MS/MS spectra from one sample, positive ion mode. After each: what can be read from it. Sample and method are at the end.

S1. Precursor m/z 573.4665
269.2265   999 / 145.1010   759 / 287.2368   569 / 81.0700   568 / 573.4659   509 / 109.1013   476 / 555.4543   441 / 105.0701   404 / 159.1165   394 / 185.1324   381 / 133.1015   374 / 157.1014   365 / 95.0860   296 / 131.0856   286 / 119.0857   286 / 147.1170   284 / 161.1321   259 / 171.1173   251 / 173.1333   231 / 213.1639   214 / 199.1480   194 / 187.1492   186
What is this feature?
Best ion formula, uncertain: C40H61O2+. Eluted at 12.6 min.
Peak assignments: m/z 81.0700 C6H9+; m/z 95.0860 C7H11+; m/z 105.0701 C8H9+; m/z 109.1013 C8H13+; m/z 119.0857 C9H11+; m/z 161.1321 C12H17+; m/z 213.1639 C16H21+; m/z 269.2265 C20H29+; m/z 287.2368 C20H31O+; m/z 555.4543 C40H59O+ (loss of H2O); m/z 573.4659 C40H61O2+ precursor

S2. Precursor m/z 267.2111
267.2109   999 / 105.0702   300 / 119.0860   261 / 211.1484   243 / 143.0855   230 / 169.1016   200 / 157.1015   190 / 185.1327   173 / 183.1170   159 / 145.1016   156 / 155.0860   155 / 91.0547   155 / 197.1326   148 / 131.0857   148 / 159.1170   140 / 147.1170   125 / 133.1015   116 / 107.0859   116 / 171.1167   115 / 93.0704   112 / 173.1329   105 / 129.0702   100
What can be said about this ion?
Composition C20H27+; not identified further. Eluted at 13.2 min.
Peak assignments: m/z 91.0547 C7H7+; m/z 93.0704 C7H9+; m/z 105.0702 C8H9+; m/z 107.0859 C8H11+; m/z 119.0860 C9H11+; m/z 129.0702 C10H9+; m/z 267.2109 C20H27+ precursor

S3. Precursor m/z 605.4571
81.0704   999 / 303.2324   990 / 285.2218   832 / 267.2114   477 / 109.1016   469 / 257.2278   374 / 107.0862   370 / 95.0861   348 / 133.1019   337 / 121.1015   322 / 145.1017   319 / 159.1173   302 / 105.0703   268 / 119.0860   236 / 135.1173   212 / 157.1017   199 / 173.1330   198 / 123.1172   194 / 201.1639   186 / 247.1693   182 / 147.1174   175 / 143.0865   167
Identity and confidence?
Composition C40H61O4+; not identified further. Eluted at 13.7 min.
Peak assignments: m/z 81.0704 C6H9+; m/z 95.0861 C7H11+; m/z 105.0703 C8H9+; m/z 107.0862 C8H11+; m/z 109.1016 C8H13+; m/z 119.0860 C9H11+; m/z 123.1172 C9H15+; m/z 135.1173 C10H15+; m/z 201.1639 C15H21+; m/z 247.1693 C16H23O2+; m/z 257.2278 C19H29+; m/z 267.2114 C20H27+; m/z 285.2218 C20H29O+; m/z 303.2324 C20H31O2+

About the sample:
MS platform: impact II
Preparation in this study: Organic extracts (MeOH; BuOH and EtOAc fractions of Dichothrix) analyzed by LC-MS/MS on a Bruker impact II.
Run type: standard
Material: dictyol B
Title: Sea Urchin Feeding studies
Accession: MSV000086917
